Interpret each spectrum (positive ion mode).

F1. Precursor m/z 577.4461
57.0707:21 C4H9+; 95.0861:28 C7H11+; 107.0859:4 C8H11+; 109.1016:72 C8H13+; 111.0806:14 C7H11O+; 123.1172:7 C9H15+; 125.0962:17 C8H13O+; 139.0754:37 C8H11O2+; 149.1326:41 C11H17+; 151.1482:37 C11H19+; 153.0906:8 C9H13O2+; 167.1431:32 C11H19O+; 195.1381:100 C12H19O2+; 577.4436:21 C35H61O6+ precursor
What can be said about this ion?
Ion formula probably C35H61O6+. Confidence 0.76. Retention 9.6 min.

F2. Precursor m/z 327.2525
57.0707:100 C4H9+; 67.0549:10 C5H7+; 109.1016:15 C8H13+; 127.1120:54 C8H15O+; 262.8950:4; 327.2530:24 C19H35O4+ precursor
What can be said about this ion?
Ion formula C19H35O4+; adduct and structure open. Possibly formed in the source. Confidence 0.99. Retention 9.7 min.

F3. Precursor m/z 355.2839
57.0707:100 C4H9+; 67.0550:14 C5H7+; 71.0863:36 C5H11+; 81.0705:26 C6H9+; 83.0861:3; 85.1018:23 C6H13+; 91.0578:7; 95.0860:30 C7H11+; 109.1016:15 C8H13+; 127.1119:45 C8H15O+; 137.1324:5 C10H17+; 155.1432:28 C10H19O+; 285.0102:3; 355.2845:48 C21H39O4+ precursor
What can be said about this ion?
Ion formula C21H39O4+; adduct and structure open. Possibly formed in the source. Confidence 0.98. Retention 9.7 min.

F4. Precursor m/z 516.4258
57.0707:67 C4H9+; 67.0550:8 C5H7+; 71.0863:14 C5H11+; 81.0705:9 C6H9+; 85.1018:8 C6H13+; 95.0861:11 C7H11+; 109.1016:13 C8H13+; 127.1120:53 C8H15O+; 155.1430:17 C10H19O+; 327.2530:55 C19H35O4+ (loss of C10H23NO2); 355.2845:100 C21H39O4+ (loss of C8H19NO2)
Which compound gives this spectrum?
Ion C29H58NO6+, likely [M+NH4]+ of C29H54O6; structure open. Class: Glycerolipids. Confidence 1.00. Retention 9.8 min.

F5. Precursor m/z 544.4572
57.0707:43 C4H9+; 67.0549:10 C5H7+; 71.0863:26 C5H11+; 81.0705:22 C6H9+; 85.1017:16 C6H13+; 95.0861:29 C7H11+; 109.1017:5 C8H13+; 127.1119:27 C8H15O+; 137.1321:5 C10H17+; 155.1431:33 C10H19O+; 355.2844:100 C21H39O4+ (loss of C10H23NO2); 383.3157:50 C23H43O4+ (loss of C8H19NO2); 411.3453:4; 439.3827:3
Annotation?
Ion C31H62NO6+, likely [M+NH4]+ of C31H58O6; structure open. Class: Glycerolipids. Confidence 1.00. Retention 10.1 min.

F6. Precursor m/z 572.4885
57.0707:15 C4H9+; 67.0548:4 C5H7+; 71.0862:29 C5H11+; 81.0705:23 C6H9+; 85.1017:19 C6H13+; 95.0860:25 C7H11+; 137.1325:6 C10H17+; 155.1431:34 C10H19O+; 383.3156:100 C23H43O4+ (loss of C10H23NO2)
What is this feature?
Level 3: TG 30:0 | C33H62O6 | [M+NH4]+. Retention 10.4 min.

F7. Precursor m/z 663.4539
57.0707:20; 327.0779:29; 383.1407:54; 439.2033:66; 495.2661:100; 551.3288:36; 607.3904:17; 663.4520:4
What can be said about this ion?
Unassigned. Retention 10.5 min.

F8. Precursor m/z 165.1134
59.0612:18 C2H7N2+ (loss of C6H6N2); 66.0346:4 C4H4N+ (loss of C4H9N3); 83.0610:95 C4H7N2+ (loss of C4H6N2); 107.0608:15 C6H7N2+ (loss of C2H6N2); 124.0872:91 C6H10N3+ (loss of C2H3N); 148.0870:50 C8H10N3+ (loss of NH3); 165.1138:100 C8H13N4+ precursor
What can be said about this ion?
Ion formula C8H13N4+; adduct and structure open. Confidence 1.00. Retention 11.8 min.

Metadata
Organism or sample type: Homo sapiens
Acquired on: Q Exactive
Study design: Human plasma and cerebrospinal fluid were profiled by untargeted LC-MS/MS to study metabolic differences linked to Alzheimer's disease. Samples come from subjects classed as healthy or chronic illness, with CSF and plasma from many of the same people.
Run details: method: C18 reverse phase, positive mode, Q Exactive; extract: methanol-water (4:1); material: cerebrospinal fluid; clinical group: healthy
Data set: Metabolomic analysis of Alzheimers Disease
Keywords: Alzheimer's, Plasma, CSF
